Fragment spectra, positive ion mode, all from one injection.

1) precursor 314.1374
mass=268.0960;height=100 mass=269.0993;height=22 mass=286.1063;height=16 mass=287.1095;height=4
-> Best structure, with high confidence: Coumarin 314, CCOC(=O)c1cc2cc3c4c(c2oc1=O)CCCN4CCC3 (C18H19NO4, [M+H]+). Likely class: Coumarins and derivatives. Observed at 275 s.
Peak formulas, by exact mass: 268.0960: C16H14NO3+ (loss of C2H6O); 286.1063: C16H16NO4+ (loss of C2H4)
Possible structures for C18H19NO4 [M+H]+ (probability): 0.93 Coumarin 314, CCOC(=O)c1cc2cc3c4c(c2oc1=O)CCCN4CCC3; 0.07 not listed

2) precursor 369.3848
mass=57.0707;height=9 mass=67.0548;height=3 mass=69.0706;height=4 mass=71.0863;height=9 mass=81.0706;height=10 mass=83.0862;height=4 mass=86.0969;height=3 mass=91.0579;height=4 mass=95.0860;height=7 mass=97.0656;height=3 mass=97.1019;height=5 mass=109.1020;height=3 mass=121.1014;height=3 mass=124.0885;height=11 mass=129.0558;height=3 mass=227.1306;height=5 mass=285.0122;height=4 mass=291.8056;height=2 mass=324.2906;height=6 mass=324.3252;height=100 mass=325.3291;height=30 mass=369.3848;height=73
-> Likely formula C23H48N2O ([M+H]+, ion C23H49N2O+). Likely class: Fatty Acyls. Observed at 302 s.
Peak formulas, by exact mass: 57.0707: C4H9+; 69.0706: C5H9+; 71.0863: C5H11+; 81.0706: C6H9+; 95.0860: C7H11+; 97.1019: C7H13+; 324.3252: C21H42NO+ (loss of C2H7N); 369.3848: precursor
Possible structures for C23H48N2O [M+H]+ (probability): 0.54 Stearamidopropyl dimethylamine, CCCCCCCCCCCCCCCCCC(=O)NCCCN(C)C; 0.03 N-[3-(dimethylamino)propyl]-16-methylheptadecanamide, CC(C)CCCCCCCCCCCCCCC(=O)NCCCN(C)C; 0.43 not listed

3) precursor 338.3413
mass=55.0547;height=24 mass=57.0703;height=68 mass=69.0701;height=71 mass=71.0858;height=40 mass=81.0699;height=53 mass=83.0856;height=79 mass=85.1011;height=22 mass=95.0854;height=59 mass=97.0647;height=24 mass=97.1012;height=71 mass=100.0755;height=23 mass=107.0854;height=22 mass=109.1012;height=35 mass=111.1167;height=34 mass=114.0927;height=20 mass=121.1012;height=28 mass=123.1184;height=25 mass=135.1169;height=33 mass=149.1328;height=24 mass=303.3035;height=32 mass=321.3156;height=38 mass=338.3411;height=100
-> Lipid FA 22:1 amide (C22H43NO, [M+H]+), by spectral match. (fatty acid amide). Observed at 339 s.
Peak formulas, by exact mass: 55.0547: C4H7+; 57.0703: C4H9+; 69.0701: C5H9+; 71.0858: C5H11+; 81.0699: C6H9+; 83.0856: C6H11+; 85.1011: C6H13+; 95.0854: C7H11+; 97.0647: C6H9O+; 97.1012: C7H13+; 100.0755: C5H10NO+; 107.0854: C8H11+; 109.1012: C8H13+; 111.1167: C8H15+; 121.1012: C9H13+; 135.1169: C10H15+; 149.1328: C11H17+; 303.3035: C22H39+ (loss of H2O + NH3); 321.3156: C22H41O+ (loss of NH3); 338.3411: precursor

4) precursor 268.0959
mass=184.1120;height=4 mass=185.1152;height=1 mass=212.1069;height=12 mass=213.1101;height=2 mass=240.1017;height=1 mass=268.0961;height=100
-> Composition C16H14NO3+; not identified further. Likely class: Coumarins and derivatives. Observed at 275 s.
Peak formulas, by exact mass: 184.1120: C13H14N+ (loss of C3O3); 212.1069: C14H14NO+ (loss of C2O2); 240.1017: C15H14NO2+ (loss of CO); 268.0961: precursor
Possible structures for C16H15NO4 [M+H-H2O]+ (probability): 0.30 Coumarin 343, O=C(O)c1cc2cc3c4c(c2oc1=O)CCCN4CCC3; 0.70 not listed

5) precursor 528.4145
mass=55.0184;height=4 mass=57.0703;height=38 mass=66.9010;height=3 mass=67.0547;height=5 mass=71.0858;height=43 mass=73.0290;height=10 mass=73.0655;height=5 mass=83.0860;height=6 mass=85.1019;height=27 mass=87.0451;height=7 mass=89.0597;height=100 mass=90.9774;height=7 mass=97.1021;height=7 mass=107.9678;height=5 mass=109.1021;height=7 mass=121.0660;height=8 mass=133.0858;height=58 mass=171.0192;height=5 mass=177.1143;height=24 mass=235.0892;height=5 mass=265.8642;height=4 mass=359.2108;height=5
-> Composition C26H58NO9+; not identified further. Likely class: Organooxygen compounds. Observed at 350 s.
Peak formulas, by exact mass: 57.0703: C4H9+; 67.0547: C5H7+; 71.0858: C5H11+; 73.0290: C3H5O2+; 73.0655: C4H9O+; 83.0860: C6H11+; 85.1019: C6H13+; 87.0451: C4H7O2+; 89.0597: C4H9O2+; 97.1021: C7H13+; 109.1021: C8H13+; 121.0660: C8H9O+; 133.0858: C6H13O3+; 177.1143: C11H15NO+•

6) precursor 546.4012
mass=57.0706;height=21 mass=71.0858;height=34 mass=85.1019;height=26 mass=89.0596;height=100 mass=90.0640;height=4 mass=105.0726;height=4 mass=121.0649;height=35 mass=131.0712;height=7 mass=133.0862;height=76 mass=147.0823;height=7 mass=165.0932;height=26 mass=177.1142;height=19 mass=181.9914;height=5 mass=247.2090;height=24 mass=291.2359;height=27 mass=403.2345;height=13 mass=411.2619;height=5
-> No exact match. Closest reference: Nonoxynol-9, CCCCCCCCCc1ccc(OCCOCCOCCOCCOCCOCCOCCOCCOCCO)cc1 ([M+NH4]+ 634.4525), shifted by -88.0524 (-C4H8O2). (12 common, 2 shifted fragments) So [M+NH4]+ of C29H52O8. The formula is firmer than the structure. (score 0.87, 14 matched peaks). Observed at 307 s.
Peak formulas, by exact mass: 57.0706: C4H9+; 71.0858: C5H11+; 85.1019: C6H13+; 121.0649: C8H9O+; 131.0712: C6H11O3+; 403.2345: C20H35O8+

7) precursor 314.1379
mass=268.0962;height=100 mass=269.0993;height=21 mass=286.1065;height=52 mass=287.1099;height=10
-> Coumarin 314, CCOC(=O)c1cc2cc3c4c(c2oc1=O)CCCN4CCC3 or a close isomer (C18H19NO4, [M+H]+). Likely class: Coumarins and derivatives. Observed at 310 s.
Peak formulas, by exact mass: 268.0962: C16H14NO3+ (loss of C2H6O); 286.1065: C16H16NO4+ (loss of C2H4)
Possible structures for C18H19NO4 [M+H]+ (probability): 0.48 Coumarin 314, CCOC(=O)c1cc2cc3c4c(c2oc1=O)CCCN4CCC3; 0.52 not listed

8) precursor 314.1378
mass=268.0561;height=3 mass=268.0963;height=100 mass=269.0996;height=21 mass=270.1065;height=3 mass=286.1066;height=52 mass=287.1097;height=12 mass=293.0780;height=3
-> Best structure, with high confidence: Coumarin 314, CCOC(=O)c1cc2cc3c4c(c2oc1=O)CCCN4CCC3 (C18H19NO4, [M+H]+). Likely class: Coumarins and derivatives. Observed at 353 s.
Peak formulas, by exact mass: 268.0963: C16H14NO3+ (loss of C2H6O); 286.1066: C16H16NO4+ (loss of C2H4)
Possible structures for C18H19NO4 [M+H]+ (probability): 0.93 Coumarin 314, CCOC(=O)c1cc2cc3c4c(c2oc1=O)CCCN4CCC3; 0.07 not listed

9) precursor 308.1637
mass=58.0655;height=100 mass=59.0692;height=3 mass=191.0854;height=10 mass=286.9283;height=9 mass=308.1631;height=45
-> Composition C20H22NO2+; not identified further. Observed at 187 s.
Peak formulas, by exact mass: 58.0655: C3H8N+; 191.0854: C15H11+; 308.1631: precursor

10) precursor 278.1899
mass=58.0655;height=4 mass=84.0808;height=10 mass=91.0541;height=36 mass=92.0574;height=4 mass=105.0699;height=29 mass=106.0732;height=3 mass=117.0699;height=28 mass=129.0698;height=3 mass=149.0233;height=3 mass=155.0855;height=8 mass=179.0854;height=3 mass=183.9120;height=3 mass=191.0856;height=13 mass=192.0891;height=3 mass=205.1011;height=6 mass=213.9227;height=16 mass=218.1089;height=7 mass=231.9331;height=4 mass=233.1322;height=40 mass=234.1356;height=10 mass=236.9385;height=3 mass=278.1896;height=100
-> Composition C20H24N+; not identified further. Likely class: Dibenzocycloheptenes. Observed at 230 s.
Peak formulas, by exact mass: 58.0655: C3H8N+; 84.0808: C5H10N+; 91.0541: C7H7+; 105.0699: C8H9+; 117.0699: C9H9+; 129.0698: C10H9+; 155.0855: C12H11+; 179.0854: C14H11+ (loss of C6H13N); 191.0856: C15H11+ (loss of C5H13N); 205.1011: C16H13+ (loss of C4H11N); 218.1089: C17H14+•; 233.1322: C18H17+ (loss of C2H7N); 278.1896: precursor

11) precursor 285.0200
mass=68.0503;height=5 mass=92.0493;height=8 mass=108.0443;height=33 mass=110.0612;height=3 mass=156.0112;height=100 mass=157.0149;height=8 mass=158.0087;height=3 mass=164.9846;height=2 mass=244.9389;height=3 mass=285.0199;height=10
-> Best structure, with high confidence: Sulfachloropyridazine, Nc1ccc(S(=O)(=O)Nc2ccc(Cl)nn2)cc1 (C10H9ClN4O2S, [M+H]+). Likely class: Benzene and substituted derivatives. Observed at 146 s.
Peak formulas, by exact mass: 68.0503: C4H6N+; 92.0493: C6H6N+; 108.0443: C6H6NO+; 156.0112: C6H6NO2S+; 285.0199: precursor
Possible structures for C10H9ClN4O2S [M+H]+ (probability): 0.91 Sulfachloropyridazine, Nc1ccc(S(=O)(=O)Nc2ccc(Cl)nn2)cc1; 0.04 Sulfaclozine, Nc1ccc(S(=O)(=O)Nc2cncc(Cl)n2)cc1; 0.05 not listed

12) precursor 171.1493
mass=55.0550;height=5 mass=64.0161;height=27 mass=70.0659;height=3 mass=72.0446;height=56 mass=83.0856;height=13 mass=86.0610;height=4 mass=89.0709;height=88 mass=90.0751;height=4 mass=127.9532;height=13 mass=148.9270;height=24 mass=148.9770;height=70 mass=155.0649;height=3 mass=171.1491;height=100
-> Likely formula C9H18N2O ([M+H]+, ion C9H19N2O+). Observed at 347 s.
Peak formulas, by exact mass: 55.0550: C4H7+; 72.0446: C3H6NO+ (loss of C6H13N); 83.0856: C6H11+ (loss of C3H8N2O); 86.0610: C4H8NO+ (loss of C5H11N); 89.0709: C3H9N2O+ (loss of C6H10); 171.1491: precursor
Possible structures for C9H18N2O [M+H]+ (probability): 0.42 3-Cyclohexyl-1,1-dimethylurea, CN(C)C(=O)NC1CCCCC1; 0.58 not listed

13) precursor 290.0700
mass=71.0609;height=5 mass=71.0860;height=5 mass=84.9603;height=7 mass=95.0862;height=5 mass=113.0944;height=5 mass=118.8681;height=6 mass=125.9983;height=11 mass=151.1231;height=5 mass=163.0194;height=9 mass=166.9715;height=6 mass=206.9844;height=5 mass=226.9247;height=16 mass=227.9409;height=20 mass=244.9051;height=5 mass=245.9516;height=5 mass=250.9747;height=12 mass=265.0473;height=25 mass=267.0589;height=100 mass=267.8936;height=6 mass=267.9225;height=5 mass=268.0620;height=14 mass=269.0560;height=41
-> Unknown. Observed at 263 s.

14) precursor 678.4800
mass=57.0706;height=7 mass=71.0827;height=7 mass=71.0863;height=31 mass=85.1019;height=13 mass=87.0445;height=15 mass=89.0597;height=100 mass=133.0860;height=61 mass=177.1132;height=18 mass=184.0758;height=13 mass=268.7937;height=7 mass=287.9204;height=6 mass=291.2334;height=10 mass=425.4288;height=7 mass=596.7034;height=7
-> Likely formula C35H64O11 ([M+NH4]+, ion C35H68NO11+). Observed at 301 s.
Peak formulas, by exact mass: 57.0706: C4H9+; 71.0863: C5H11+; 85.1019: C6H13+; 87.0445: C4H7O2+; 89.0597: C4H9O2+; 133.0860: C6H13O3+; 177.1132: C8H17O4+; 184.0758: C12H10NO+; 291.2334: C19H31O2+
Possible structures for C35H64O11 [M+NH4]+ (probability): 0.49 CCCCCCCCCc1ccc(OCCOCCOCCOCCOCCOCCOCCOCCOCCOCCO)cc1; 0.06 CCCCCCC(C)(C)c1ccc(OCCOCCOCCOCCOCCOCCOCCOCCOCCOCCO)cc1; 0.04 CCCCCCCCCc1ccccc1OCCOCCOCCOCCOCCOCCOCCOCCOCCOCCO; 0.04 CC(C)C(C)CC(C)(C)c1ccc(OCCOCCOCCOCCOCCOCCOCCOCCOCCOCCO)cc1; 0.37 not listed

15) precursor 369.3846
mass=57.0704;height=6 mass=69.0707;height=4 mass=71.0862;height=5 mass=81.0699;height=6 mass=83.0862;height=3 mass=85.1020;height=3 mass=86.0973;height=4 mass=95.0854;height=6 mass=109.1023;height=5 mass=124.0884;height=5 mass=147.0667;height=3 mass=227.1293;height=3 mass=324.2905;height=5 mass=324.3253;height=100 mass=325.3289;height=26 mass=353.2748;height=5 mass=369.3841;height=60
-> Likely formula C23H48N2O ([M+H]+, ion C23H49N2O+). Likely class: Fatty Acyls. Observed at 312 s.
Peak formulas, by exact mass: 57.0704: C4H9+; 71.0862: C5H11+; 81.0699: C6H9+; 95.0854: C7H11+; 109.1023: C8H13+; 324.3253: C21H42NO+ (loss of C2H7N); 369.3841: precursor
Possible structures for C23H48N2O [M+H]+ (probability): 0.56 Stearamidopropyl dimethylamine, CCCCCCCCCCCCCCCCCC(=O)NCCCN(C)C; 0.03 N-[3-(dimethylamino)propyl]-16-methylheptadecanamide, CC(C)CCCCCCCCCCCCCCC(=O)NCCCN(C)C; 0.41 not listed

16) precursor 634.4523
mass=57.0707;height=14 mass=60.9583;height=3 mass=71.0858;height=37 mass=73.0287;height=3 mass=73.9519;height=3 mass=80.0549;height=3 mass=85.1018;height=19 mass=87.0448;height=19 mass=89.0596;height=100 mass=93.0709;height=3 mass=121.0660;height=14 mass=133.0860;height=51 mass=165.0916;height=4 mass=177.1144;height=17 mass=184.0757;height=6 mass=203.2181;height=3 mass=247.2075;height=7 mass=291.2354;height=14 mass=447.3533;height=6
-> Level 3: C33H60O10 | [M+NH4]+ | Nonoxynol-9 or isomer | CCCCCCCCCc1ccc(OCCOCCOCCOCCOCCOCCOCCOCCOCCO)cc1. Compound class: Phenol ethers. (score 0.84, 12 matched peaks). Observed at 308 s.
Peak formulas, by exact mass: 57.0707: C4H9+; 71.0858: C5H11+; 85.1018: C6H13+; 87.0448: C4H7O2+; 89.0596: C4H9O2+; 93.0709: C7H9+; 133.0860: C6H13O3+; 165.0916: C10H13O2+; 177.1144: C11H15NO+•

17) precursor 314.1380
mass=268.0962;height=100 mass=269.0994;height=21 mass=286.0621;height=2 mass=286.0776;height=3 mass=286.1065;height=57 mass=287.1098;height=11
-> Best structure, with high confidence: Coumarin 314, CCOC(=O)c1cc2cc3c4c(c2oc1=O)CCCN4CCC3 (C18H19NO4, [M+H]+). Likely class: Coumarins and derivatives. Observed at 342 s.
Peak formulas, by exact mass: 268.0962: C16H14NO3+ (loss of C2H6O); 286.1065: C16H16NO4+ (loss of C2H4)
Possible structures for C18H19NO4 [M+H]+ (probability): 0.93 Coumarin 314, CCOC(=O)c1cc2cc3c4c(c2oc1=O)CCCN4CCC3; 0.07 not listed

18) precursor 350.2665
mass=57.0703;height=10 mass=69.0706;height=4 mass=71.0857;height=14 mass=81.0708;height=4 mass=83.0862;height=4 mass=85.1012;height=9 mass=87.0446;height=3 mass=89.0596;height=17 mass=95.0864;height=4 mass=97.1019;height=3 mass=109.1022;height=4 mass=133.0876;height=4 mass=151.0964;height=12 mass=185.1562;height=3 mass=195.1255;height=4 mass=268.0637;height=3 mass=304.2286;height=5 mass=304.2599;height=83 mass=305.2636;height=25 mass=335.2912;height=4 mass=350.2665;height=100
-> Composition C19H37NNaO3+; not identified further. This ion alone may not settle the call. Observed at 325 s.
Peak formulas, by exact mass: 57.0703: C4H9+; 69.0706: C5H9+; 71.0857: C5H11+; 81.0708: C6H9+; 83.0862: C6H11+; 85.1012: C6H13+; 95.0864: C7H11+; 109.1022: C8H13+; 304.2599: C18H35NNaO+ (loss of CH2O2); 350.2665: precursor

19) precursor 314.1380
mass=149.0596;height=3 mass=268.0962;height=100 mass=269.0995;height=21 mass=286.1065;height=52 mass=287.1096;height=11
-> Coumarin 314, CCOC(=O)c1cc2cc3c4c(c2oc1=O)CCCN4CCC3 or a close isomer (C18H19NO4, [M+H]+). Likely class: Coumarins and derivatives. Observed at 300 s.
Peak formulas, by exact mass: 268.0962: C16H14NO3+ (loss of C2H6O); 286.1065: C16H16NO4+ (loss of C2H4)
Possible structures for C18H19NO4 [M+H]+ (probability): 0.48 Coumarin 314, CCOC(=O)c1cc2cc3c4c(c2oc1=O)CCCN4CCC3; 0.52 not listed

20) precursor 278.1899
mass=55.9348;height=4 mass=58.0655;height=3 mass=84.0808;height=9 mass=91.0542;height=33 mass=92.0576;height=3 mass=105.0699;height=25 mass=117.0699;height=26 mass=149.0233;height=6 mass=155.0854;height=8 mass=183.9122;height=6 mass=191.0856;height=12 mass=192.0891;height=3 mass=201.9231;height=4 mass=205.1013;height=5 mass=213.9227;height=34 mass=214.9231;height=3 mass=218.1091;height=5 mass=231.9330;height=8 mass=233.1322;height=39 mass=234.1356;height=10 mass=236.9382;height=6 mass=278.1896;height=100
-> Composition C20H24N+; not identified further. Likely class: Dibenzocycloheptenes. Observed at 241 s.
Peak formulas, by exact mass: 58.0655: C3H8N+; 84.0808: C5H10N+; 91.0542: C7H7+; 105.0699: C8H9+; 117.0699: C9H9+; 155.0854: C12H11+; 191.0856: C15H11+ (loss of C5H13N); 205.1013: C16H13+ (loss of C4H11N); 218.1091: C17H14+•; 233.1322: C18H17+ (loss of C2H7N); 278.1896: precursor

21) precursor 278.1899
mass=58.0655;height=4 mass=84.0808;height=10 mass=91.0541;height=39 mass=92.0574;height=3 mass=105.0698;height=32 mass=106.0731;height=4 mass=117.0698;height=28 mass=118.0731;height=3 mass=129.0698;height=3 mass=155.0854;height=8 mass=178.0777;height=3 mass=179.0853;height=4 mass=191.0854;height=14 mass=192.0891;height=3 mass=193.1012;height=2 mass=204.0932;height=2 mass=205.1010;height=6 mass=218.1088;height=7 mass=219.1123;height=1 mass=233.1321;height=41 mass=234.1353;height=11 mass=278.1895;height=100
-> Putatively Amitriptyline (C20H23N, [M+H]+): CN(C)CCC=C1c2ccccc2CCc2ccccc21. Belongs to Dibenzocycloheptenes. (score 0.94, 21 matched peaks). Observed at 209 s.
Peak formulas, by exact mass: 58.0655: C3H8N+ dimethyliminium; 84.0808: C5H10N+; 91.0541: C7H7+ benzyl/tropylium; 105.0698: C8H9+; 117.0698: C9H9+; 129.0698: C10H9+; 155.0854: C12H11+; 179.0853: C14H11+ (loss of C6H13N); 191.0854: C15H11+ (loss of C5H13N); 193.1012: C15H13+ (loss of C5H11N); 205.1010: C16H13+ (loss of C4H11N); 218.1088: C17H14+•; 233.1321: C18H17+ (loss of C2H7N); 278.1895: precursor

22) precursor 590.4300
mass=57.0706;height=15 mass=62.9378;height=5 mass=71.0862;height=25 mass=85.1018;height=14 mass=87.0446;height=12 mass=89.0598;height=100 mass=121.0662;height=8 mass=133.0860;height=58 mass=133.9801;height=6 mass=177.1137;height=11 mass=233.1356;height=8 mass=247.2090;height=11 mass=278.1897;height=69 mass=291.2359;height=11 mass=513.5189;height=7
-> Composition C31H60NO9+; not identified further. Likely class: Phenol ethers. Observed at 298 s.
Peak formulas, by exact mass: 57.0706: C4H9+; 71.0862: C5H11+; 85.1018: C6H13+; 87.0446: C4H7O2+; 278.1897: C20H24N+

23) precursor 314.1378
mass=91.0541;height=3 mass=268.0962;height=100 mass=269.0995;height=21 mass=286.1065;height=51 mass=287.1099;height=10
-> Best structure, with high confidence: Coumarin 314, CCOC(=O)c1cc2cc3c4c(c2oc1=O)CCCN4CCC3 (C18H19NO4, [M+H]+). Likely class: Coumarins and derivatives. Observed at 332 s.
Peak formulas, by exact mass: 268.0962: C16H14NO3+ (loss of C2H6O); 286.1065: C16H16NO4+ (loss of C2H4)
Possible structures for C18H19NO4 [M+H]+ (probability): 0.94 Coumarin 314, CCOC(=O)c1cc2cc3c4c(c2oc1=O)CCCN4CCC3; 0.06 not listed

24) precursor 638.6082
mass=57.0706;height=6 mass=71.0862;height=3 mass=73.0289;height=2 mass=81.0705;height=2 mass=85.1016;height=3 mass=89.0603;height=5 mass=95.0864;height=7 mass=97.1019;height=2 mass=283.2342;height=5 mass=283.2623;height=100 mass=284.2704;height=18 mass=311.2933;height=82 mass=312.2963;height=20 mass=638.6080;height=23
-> Composition C40H80NO4+; not identified further. Observed at 337 s.
Peak formulas, by exact mass: 57.0706: C4H9+; 95.0864: C7H11+; 283.2623: C18H35O2+; 311.2933: C20H39O2+; 638.6080: precursor

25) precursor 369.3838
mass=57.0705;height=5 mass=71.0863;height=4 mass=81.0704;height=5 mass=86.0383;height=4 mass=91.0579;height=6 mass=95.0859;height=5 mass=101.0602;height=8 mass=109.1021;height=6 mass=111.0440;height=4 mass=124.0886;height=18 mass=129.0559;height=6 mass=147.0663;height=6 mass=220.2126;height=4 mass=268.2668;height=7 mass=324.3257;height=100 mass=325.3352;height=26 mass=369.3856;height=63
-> Likely formula C23H48N2O ([M+H]+, ion C23H49N2O+). Likely class: Fatty Acyls. Observed at 291 s.
Peak formulas, by exact mass: 57.0705: C4H9+; 71.0863: C5H11+; 81.0704: C6H9+; 95.0859: C7H11+; 109.1021: C8H13+; 324.3257: C21H42NO+ (loss of C2H7N); 369.3856: precursor
Possible structures for C23H48N2O [M+H]+ (probability): 0.53 Stearamidopropyl dimethylamine, CCCCCCCCCCCCCCCCCC(=O)NCCCN(C)C; 0.47 not listed

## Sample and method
Instrument: Q Exactive
Preparation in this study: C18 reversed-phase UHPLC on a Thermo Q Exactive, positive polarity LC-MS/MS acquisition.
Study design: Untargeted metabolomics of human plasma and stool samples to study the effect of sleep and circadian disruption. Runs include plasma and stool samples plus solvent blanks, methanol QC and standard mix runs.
Run type: standard
Method: C18 RP-UHPLC, positive mode, Q Exactive
Project: ONR HumanStudy
